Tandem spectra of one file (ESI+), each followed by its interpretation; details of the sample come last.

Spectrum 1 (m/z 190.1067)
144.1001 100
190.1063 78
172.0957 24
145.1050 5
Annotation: Composition C8H16NO4+; not identified further. Class: Carboxylic acids and derivatives. (p = 1.00). Retention 2.1 min.
Peaks: m/z 190.1063 C8H16NO4+ precursor; m/z 172.0957 C8H14NO3+ loss of H2O; m/z 144.1001 C7H14NO2+ loss of CH2O2

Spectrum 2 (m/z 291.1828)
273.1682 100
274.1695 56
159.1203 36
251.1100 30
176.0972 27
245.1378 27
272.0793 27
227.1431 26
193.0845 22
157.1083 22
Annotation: Unassigned. Retention 4.0 min.

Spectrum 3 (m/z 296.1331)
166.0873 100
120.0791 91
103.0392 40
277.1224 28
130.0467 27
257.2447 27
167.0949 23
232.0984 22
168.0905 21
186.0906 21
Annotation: No annotation. Retention 1.9 min.

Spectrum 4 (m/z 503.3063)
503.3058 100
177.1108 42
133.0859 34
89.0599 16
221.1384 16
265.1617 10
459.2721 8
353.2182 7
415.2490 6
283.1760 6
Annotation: Composition C22H47O12+; not identified further. Class: Organooxygen compounds. (p = 0.99). Retention 2.8 min.
Peaks: m/z 503.3058 C22H47O12+ precursor; m/z 415.2490 C18H39O10+ loss of C4H8O2; m/z 283.1760 C12H27O7+; m/z 265.1617 C12H25O6+; m/z 221.1384 C10H21O5+; m/z 177.1108 C8H17O4+; m/z 133.0859 C6H13O3+; m/z 89.0599 C4H9O2+

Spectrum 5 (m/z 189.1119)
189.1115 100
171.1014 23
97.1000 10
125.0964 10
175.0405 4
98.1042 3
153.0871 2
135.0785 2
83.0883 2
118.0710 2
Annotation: Azelaic acid, C9H16O4, [M+H]+, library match (level 2). SMILES O=C(O)CCCCCCCC(=O)O In shorthand, FA 9:1;O2. Regioisomers cannot be ruled out by MS2. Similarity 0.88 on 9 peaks. Retention 3.1 min.
Peaks: m/z 189.1115 C9H17O4+ precursor; m/z 171.1014 C9H15O3+ loss of H2O; m/z 135.0785 C9H11O+ loss of 3 H2O; m/z 125.0964 C8H13O+ loss of CH2O2 + H2O; m/z 97.1000 C7H13+ loss of C2H4O4

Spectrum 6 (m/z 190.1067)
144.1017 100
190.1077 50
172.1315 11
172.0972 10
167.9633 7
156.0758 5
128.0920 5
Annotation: Composition C8H16NO4+; not identified further. Class: Carboxylic acids and derivatives. (p = 1.00). Retention 2.0 min.
Peaks: m/z 190.1077 C8H16NO4+ precursor; m/z 172.0972 C8H14NO3+ loss of H2O; m/z 144.1017 C7H14NO2+ loss of CH2O2

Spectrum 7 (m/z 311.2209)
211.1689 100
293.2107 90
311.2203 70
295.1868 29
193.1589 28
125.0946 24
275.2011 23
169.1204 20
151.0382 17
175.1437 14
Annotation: Tentative composition C18H31O4+. (p = 0.90). Retention 3.8 min.
Peaks: m/z 311.2203 C18H31O4+ precursor; m/z 295.1868 C17H27O4+ loss of CH4; m/z 293.2107 C18H29O3+ loss of H2O; m/z 275.2011 C18H27O2+ loss of 2 H2O; m/z 211.1689 C13H23O2+ loss of C5H8O2; m/z 193.1589 C13H21O+ loss of C5H10O3; m/z 169.1204 C10H17O2+ loss of C8H14O2; m/z 151.0382 C8H7O3+ loss of C10H24O; m/z 125.0946 C8H13O+ loss of C10H18O3

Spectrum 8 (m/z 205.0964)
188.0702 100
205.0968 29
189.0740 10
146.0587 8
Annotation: Composition C11H13N2O2+; not identified further. (p = 1.00). Retention 1.4 min.
Peaks: m/z 205.0968 C11H13N2O2+ precursor; m/z 188.0702 C11H10NO2+ loss of NH3; m/z 146.0587 C9H8NO+ loss of C2H5NO

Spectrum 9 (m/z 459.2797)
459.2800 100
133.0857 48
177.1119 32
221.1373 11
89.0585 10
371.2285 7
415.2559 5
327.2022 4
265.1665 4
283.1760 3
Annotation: [M+H]+ of decaethylene glycol (C20H42O11); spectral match. OCCOCCOCCOCCOCCOCCOCCOCCOCCOCCO. Belongs to Organooxygen compounds. Retention 2.7 min.
Peaks: m/z 459.2800 C20H43O11+ precursor; m/z 371.2285 C16H35O9+ loss of C4H8O2; m/z 327.2022 C14H31O8+ loss of C6H12O3; m/z 283.1760 C12H27O7+ loss of C8H16O4; m/z 221.1373 C10H21O5+; m/z 177.1119 C8H17O4+; m/z 133.0857 C6H13O3+; m/z 89.0585 C4H9O2+

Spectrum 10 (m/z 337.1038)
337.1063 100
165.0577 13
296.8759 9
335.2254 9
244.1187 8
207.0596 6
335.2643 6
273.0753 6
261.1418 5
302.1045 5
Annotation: Not annotated. Retention 1.4 min.

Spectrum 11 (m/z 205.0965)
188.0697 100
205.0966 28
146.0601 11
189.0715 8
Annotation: [M+H]+ of Tryptophan (C11H12N2O2); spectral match. NC(Cc1c[nH]c2ccccc12)C(=O)O The isomer O=C(O)CNCc1c[nH]c2ccccc12 fits about as well. Class: Organoheterocyclic compounds / Indoles and derivatives. Retention 1.4 min.
Peaks: m/z 205.0966 C11H13N2O2+ precursor; m/z 188.0697 C11H10NO2+ loss of NH3; m/z 146.0601 C9H8NO+ loss of C2H5NO

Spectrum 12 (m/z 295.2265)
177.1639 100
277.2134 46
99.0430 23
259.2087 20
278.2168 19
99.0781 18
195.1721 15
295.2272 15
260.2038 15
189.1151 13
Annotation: Composition C18H31O3+; not identified further. (p = 0.98). Retention 4.7 min.
Peaks: m/z 295.2272 C18H31O3+ precursor; m/z 277.2134 C18H29O2+ loss of H2O; m/z 195.1721 C13H23O+ loss of C5H8O2; m/z 177.1639 C13H21+ loss of C5H10O3; m/z 99.0430 C5H7O2+ loss of C13H24O

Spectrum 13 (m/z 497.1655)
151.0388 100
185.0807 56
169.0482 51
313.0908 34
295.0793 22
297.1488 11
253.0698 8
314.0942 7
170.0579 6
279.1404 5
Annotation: C23H29O12+; most likely C23H28O12 as [M+H]+. No structure assigned. Class: Tannins. (p = 0.94). Retention 3.3 min.
Possible structures for C23H28O12 [M+H]+ (probability): COc1cc(C(=O)OCC2OC(Oc3cc(OC)c(OC)c(OC)c3)C(O)C(O)C2O)ccc1O: 0.52; something else: 0.48
Peaks: m/z 313.0908 C14H17O8+ loss of C9H12O4; m/z 297.1488 C19H21O3+; m/z 295.0793 C14H15O7+; m/z 279.1404 C12H23O7+; m/z 253.0698 C12H13O6+; m/z 185.0807 C9H13O4+; m/z 169.0482 C8H9O4+; m/z 151.0388 C8H7O3+

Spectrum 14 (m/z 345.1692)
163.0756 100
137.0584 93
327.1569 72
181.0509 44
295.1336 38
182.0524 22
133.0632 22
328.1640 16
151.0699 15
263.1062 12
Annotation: Composition C20H25O5+; not identified further. (p = 1.00). Retention 3.0 min.
Possible structures (probability): Secoisolariciresinol, COc1cc(CC(CO)C(CO)Cc2ccc(O)c(OC)c2)ccc1O as [M+H-H2O]+: 0.09; 3,4-Divanillyltetrahydrofuran, COc1cc(CC2COCC2Cc2ccc(O)c(OC)c2)ccc1O as [M+H]+: 0.06; something else: 0.85
Peaks: m/z 327.1569 C20H23O4+ loss of H2O; m/z 295.1336 C19H19O3+ loss of CH6O2; m/z 263.1062 C18H15O2+ loss of C2H10O3; m/z 163.0756 C10H11O2+ loss of C10H14O3; m/z 137.0584 C8H9O2+; m/z 133.0632 C9H9O+

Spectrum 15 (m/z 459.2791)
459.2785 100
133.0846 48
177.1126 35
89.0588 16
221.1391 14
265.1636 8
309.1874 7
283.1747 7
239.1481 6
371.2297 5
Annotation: decaethylene glycol, C20H42O11, [M+H]+, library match (level 2). SMILES O(CCO)CCOCCOCCOCCOCCOCCOCCOCCOCCO. (Organic oxygen compounds > Organooxygen compounds). Retention 2.7 min.
Peaks: m/z 459.2785 C20H43O11+ precursor; m/z 309.1874 C14H29O7+ loss of C6H14O4; m/z 283.1747 C12H27O7+ loss of C8H16O4; m/z 265.1636 C12H25O6+ loss of C8H18O5; m/z 239.1481 C10H23O6+; m/z 177.1126 C8H17O4+; m/z 133.0846 C6H13O3+; m/z 89.0588 C4H9O2+

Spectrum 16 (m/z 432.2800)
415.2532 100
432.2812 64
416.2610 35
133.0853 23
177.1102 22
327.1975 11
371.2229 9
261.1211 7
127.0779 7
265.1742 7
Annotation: Composition C18H42NO10+; not identified further. Another ion of the same compound would help confirm this. (p = 0.95). Retention 2.4 min.
Peaks: m/z 432.2812 C18H42NO10+ precursor; m/z 415.2532 C18H39O10+ loss of NH3; m/z 371.2229 C16H35O9+ loss of C2H7NO; m/z 327.1975 C14H31O8+ loss of C4H11NO2; m/z 177.1102 C8H17O4+; m/z 133.0853 C6H13O3+

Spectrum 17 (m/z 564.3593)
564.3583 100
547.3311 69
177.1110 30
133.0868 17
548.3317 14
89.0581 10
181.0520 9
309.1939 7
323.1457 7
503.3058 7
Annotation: Composition C24H54NO13+; not identified further. Class: Organooxygen compounds. (p = 1.00). Retention 2.8 min.
Peaks: m/z 564.3583 C24H54NO13+ precursor; m/z 547.3311 C24H51O13+ loss of NH3; m/z 503.3058 C22H47O12+ loss of C2H7NO; m/z 177.1110 C8H17O4+; m/z 89.0581 C4H9O2+

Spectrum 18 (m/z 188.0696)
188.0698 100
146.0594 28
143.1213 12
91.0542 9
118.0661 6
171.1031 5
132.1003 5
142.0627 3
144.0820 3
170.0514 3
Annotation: Composition C11H10NO2+; not identified further. (p = 0.98). Retention 0.8 min.
Peaks: m/z 188.0698 C11H10NO2+ precursor; m/z 146.0594 C9H8NO+ loss of C2H2O; m/z 91.0542 C7H7+ loss of C4H3NO2

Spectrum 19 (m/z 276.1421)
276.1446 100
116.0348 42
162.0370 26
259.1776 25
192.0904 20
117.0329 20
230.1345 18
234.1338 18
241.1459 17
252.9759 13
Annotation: No confident match or formula. Retention 1.9 min.

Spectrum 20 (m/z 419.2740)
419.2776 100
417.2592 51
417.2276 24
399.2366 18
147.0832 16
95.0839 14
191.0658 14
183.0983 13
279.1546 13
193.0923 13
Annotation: No annotation. Retention 4.7 min.

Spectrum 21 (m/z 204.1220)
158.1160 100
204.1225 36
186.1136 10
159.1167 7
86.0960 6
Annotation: Composition C9H18NO4+; not identified further. Class: Carboxylic acids and derivatives. (p = 0.92). Retention 2.6 min.
Peaks: m/z 204.1225 C9H18NO4+ precursor; m/z 158.1160 C8H16NO2+ loss of CH2O2; m/z 86.0960 C5H12N+ loss of C4H6O4

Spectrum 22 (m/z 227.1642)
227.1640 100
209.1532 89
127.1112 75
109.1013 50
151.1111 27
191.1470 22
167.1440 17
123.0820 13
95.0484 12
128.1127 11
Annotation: C13H23O3+; most likely C13H22O3 as [M+H]+. No structure assigned. (p = 0.93). Retention 2.9 min.
Peaks: m/z 227.1640 C13H23O3+ precursor; m/z 209.1532 C13H21O2+ loss of H2O; m/z 151.1111 C10H15O+ loss of C3H8O2; m/z 127.1112 C8H15O+ loss of C5H8O2; m/z 109.1013 C8H13+ loss of C5H10O3; m/z 95.0484 C6H7O+ loss of C7H16O2

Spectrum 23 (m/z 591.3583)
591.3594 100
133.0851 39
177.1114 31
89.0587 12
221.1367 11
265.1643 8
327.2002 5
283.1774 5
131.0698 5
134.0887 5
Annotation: Composition C26H55O14+; not identified further. Class: Organooxygen compounds. (p = 1.00). Retention 2.9 min.
Peaks: m/z 591.3594 C26H55O14+ precursor; m/z 327.2002 C14H31O8+; m/z 265.1643 C12H25O6+; m/z 221.1367 C10H21O5+; m/z 177.1114 C8H17O4+; m/z 133.0851 C6H13O3+; m/z 131.0698 C6H11O3+; m/z 89.0587 C4H9O2+

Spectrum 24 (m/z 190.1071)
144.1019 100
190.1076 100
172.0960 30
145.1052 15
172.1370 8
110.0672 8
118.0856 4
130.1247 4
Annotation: Composition C8H16NO4+; not identified further. Class: Carboxylic acids and derivatives. (p = 1.00). Retention 2.0 min.
Peaks: m/z 190.1076 C8H16NO4+ precursor; m/z 172.0960 C8H14NO3+ loss of H2O; m/z 144.1019 C7H14NO2+ loss of CH2O2; m/z 118.0856 C5H12NO2+ loss of C3H4O2

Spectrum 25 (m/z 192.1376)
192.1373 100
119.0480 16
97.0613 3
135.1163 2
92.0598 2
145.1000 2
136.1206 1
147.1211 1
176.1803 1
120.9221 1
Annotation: Composition C12H18NO+; not identified further. Class: Benzene and substituted derivatives. (p = 0.95). Retention 4.2 min.
Peaks: m/z 192.1373 C12H18NO+ precursor; m/z 145.1000 C11H13+ loss of CH5NO; m/z 135.1163 C10H15+ loss of C2H3NO; m/z 119.0480 C8H7O+ loss of C4H11N

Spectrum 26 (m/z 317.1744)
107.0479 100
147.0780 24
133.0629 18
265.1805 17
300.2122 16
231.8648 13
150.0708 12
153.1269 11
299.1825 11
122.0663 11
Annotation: Composition C19H25O4+; not identified further. (p = 0.95). Retention 3.5 min.
Peaks: m/z 153.1269 C10H17O+ loss of C9H8O3; m/z 133.0629 C9H9O+ loss of C10H16O3; m/z 107.0479 C7H7O+

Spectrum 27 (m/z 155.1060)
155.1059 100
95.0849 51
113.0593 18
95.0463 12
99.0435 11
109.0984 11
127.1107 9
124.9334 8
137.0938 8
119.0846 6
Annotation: C9H15O2+; most likely C9H14O2 as [M+H]+. No structure assigned. (p = 0.97). Retention 3.6 min.
Peaks: m/z 155.1059 C9H15O2+ precursor; m/z 127.1107 C8H15O+ loss of CO; m/z 119.0846 C9H11+ loss of 2 H2O; m/z 113.0593 C6H9O2+ loss of C3H6; m/z 99.0435 C5H7O2+ loss of C4H8; m/z 95.0849 C7H11+ loss of C2H4O2

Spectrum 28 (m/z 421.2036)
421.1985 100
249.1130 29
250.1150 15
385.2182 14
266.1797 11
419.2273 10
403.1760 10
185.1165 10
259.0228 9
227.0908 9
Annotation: Not annotated. Retention 2.8 min.

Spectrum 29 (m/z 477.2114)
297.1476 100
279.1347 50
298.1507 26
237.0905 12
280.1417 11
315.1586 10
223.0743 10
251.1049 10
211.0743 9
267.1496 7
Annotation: C25H33O9+; most likely C25H32O9 as [M+H]+. No structure assigned. (p = 0.95). Retention 3.3 min.
Peaks: m/z 315.1586 C19H23O4+ loss of C6H10O5; m/z 297.1476 C19H21O3+ loss of C6H12O6; m/z 279.1347 C19H19O2+ loss of C6H14O7; m/z 251.1049 C17H15O2+; m/z 237.0905 C16H13O2+; m/z 223.0743 C15H11O2+; m/z 211.0743 C14H11O2+

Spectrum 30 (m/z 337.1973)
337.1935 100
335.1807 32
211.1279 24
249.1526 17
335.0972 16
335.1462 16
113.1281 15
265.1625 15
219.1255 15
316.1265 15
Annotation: Not annotated. Retention 3.4 min.

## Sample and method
Organism: Homo sapiens
Instrument: maXis
Study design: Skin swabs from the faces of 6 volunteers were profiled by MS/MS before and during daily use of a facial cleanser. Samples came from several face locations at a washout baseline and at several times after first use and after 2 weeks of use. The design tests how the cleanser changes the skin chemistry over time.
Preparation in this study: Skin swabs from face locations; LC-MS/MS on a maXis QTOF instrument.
This injection: material: facial skin swab; time: day 1, 4 hours after first use; treatment: Colgate facial cleanser
Study: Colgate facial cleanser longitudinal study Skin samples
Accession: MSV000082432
